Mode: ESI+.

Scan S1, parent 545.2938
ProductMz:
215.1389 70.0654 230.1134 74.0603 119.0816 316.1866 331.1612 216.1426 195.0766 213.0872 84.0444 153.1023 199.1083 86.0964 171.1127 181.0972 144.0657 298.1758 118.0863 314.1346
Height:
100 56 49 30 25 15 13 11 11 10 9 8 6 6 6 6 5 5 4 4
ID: Ion C23H41N6O9+, likely [M+H]+ of C23H40N6O9; structure open. Class: Polypeptides. Retention time: 0.9 min.

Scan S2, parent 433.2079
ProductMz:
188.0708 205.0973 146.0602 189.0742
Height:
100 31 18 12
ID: Ion C21H29N4O6+, likely [M+H]+ of C21H28N4O6; structure open. Retention time: 1.0 min.

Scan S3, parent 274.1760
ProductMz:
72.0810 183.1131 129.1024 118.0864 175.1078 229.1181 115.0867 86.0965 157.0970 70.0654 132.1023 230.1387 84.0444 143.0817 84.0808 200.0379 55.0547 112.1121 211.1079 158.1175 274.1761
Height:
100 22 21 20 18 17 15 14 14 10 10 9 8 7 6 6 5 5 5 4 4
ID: Main product ions: 183.1131 C9H15N2O2+, 129.1024 C6H13N2O+, 72.0810 C4H10N+. Ion C12H24N3O4+, likely [M+H]+ of C12H23N3O4; structure open. Retention time: 1.0 min.
Chance of each structure for C12H23N3O4 [M+H]+: 0.08 Val-Gly-Val, CC(C)C(N)C(=O)NCC(=O)NC(C(=O)O)C(C)C; 0.05 Gly-Val-Val, CC(C)C(NC(=O)C(NC(=O)CN)C(C)C)C(=O)O; 0.87 not listed

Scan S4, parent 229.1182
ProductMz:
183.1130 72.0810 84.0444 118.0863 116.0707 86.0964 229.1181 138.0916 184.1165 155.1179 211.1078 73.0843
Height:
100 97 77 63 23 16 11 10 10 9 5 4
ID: Main product ions: 183.1130 C9H15N2O2+, 72.0810 C4H10N+. The ion is C10H17N2O4+. Class: Carboxylic acids and derivatives. Retention time: 1.0 min.

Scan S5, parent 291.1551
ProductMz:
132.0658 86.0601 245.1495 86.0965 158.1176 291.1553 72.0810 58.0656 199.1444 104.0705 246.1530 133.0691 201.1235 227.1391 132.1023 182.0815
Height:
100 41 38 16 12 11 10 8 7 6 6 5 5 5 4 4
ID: Ion C12H23N2O6+, likely [M+H]+ of C12H22N2O6; structure open. Retention time: 1.0 min.

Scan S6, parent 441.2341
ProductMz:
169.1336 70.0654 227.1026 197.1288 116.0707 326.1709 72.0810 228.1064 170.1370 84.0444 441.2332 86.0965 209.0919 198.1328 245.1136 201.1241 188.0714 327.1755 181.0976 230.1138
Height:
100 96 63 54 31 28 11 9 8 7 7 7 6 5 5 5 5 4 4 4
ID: Ion C20H33N4O7+, likely [M+H]+ of C20H32N4O7; structure open. Retention time: 1.0 min.
Chance of each structure for C20H32N4O7 [M+H]+: 0.22 CC(C)C(NC(=O)C1CCCN1)C(=O)NC(CCC(=O)O)C(=O)N1CCCC1C(=O)O (in silico); 0.78 not listed

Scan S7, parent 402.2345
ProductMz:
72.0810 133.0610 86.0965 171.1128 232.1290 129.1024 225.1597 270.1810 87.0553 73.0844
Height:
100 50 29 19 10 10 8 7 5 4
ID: Ion C17H32N5O6+, likely [M+H]+ of C17H31N5O6; structure open. Retention time: 1.0 min.
Chance of each structure for C17H31N5O6 [M+H]+: 0.10 CCC(C)C(N)C(=O)NCC(=O)NC(C(=O)NC(CC(N)=O)C(=O)O)C(C)C (in silico); 0.06 CC(C)CC(N)C(=O)NCC(=O)NC(C(=O)NC(CC(N)=O)C(=O)O)C(C)C (in silico); 0.84 not listed

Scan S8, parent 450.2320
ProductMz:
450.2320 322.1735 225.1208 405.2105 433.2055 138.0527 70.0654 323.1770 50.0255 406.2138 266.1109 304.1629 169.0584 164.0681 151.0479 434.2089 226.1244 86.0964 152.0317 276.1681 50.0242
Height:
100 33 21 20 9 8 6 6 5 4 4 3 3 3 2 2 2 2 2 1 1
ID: Ion C19H33N5NaO6+, likely [M+Na]+ of C19H33N5O6; structure open. Class: Polypeptides. Retention time: 0.9 min.
Chance of each structure for C19H33N5O6 [M+Na]+: 0.14 CC(C)CC(NC(=O)C(C)N)C(=O)N1CCCC1C(=O)NC(CCC(N)=O)C(=O)O (in silico); 0.05 CCC(C)C(NC(=O)C(C)N)C(=O)N1CCCC1C(=O)NC(CCC(N)=O)C(=O)O (in silico); 0.81 not listed

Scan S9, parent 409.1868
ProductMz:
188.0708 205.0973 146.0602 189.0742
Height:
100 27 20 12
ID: Fragments: 205.0973 C11H13N2O2+, 188.0708 C11H10NO2+, 146.0602 C9H8NO+. The ion is C22H25N4O4+. Retention time: 1.0 min.
Chance of each structure for C11H12N2O2 [2M+H]+: 0.30 Tryptophan, NC(Cc1c[nH]c2ccccc12)C(=O)O; 0.70 not listed

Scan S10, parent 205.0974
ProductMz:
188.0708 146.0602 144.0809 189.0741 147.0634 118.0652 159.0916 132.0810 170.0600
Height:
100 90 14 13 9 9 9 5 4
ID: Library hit: Tryptophan; C11H12N2O2; [M+H]+; NC(Cc1c[nH]c2ccccc12)C(=O)O. The spectrum does not separate it from O=C(O)CNCc1c[nH]c2ccccc12. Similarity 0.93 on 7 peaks. Retention time: 1.0 min.

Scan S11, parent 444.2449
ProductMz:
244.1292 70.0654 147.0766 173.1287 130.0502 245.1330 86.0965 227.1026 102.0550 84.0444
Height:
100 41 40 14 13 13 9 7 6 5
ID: Ion C19H34N5O7+, likely [M+H]+ of C19H33N5O7; structure open. Retention time: 1.0 min.

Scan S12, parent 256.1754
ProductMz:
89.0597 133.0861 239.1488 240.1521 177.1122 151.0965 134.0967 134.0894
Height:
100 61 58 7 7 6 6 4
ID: Assigned ions: 239.1488 C10H23O6+, 133.0861 C6H13O3+, 89.0597 C4H9O2+. Best structure, with high confidence: pentaethylene glycol, OCCOCCOCCOCCOCCO (C10H22O6, [M+NH4]+). Retention time: 1.0 min.
Chance of each structure for C10H22O6 [M+NH4]+: 0.90 pentaethylene glycol, OCCOCCOCCOCCOCCO; 0.10 not listed

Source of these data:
Species: Lactobacillus plantarum
Mass spectrometer: Q Exactive
Preparation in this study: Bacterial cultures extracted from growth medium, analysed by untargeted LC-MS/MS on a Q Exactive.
Time: 72 h
Material: bacterial culture
Treatment: bile acids added
Strain: G000203855 | Lactiplantibacillus plantarum ATCC BAA 793
Dataset: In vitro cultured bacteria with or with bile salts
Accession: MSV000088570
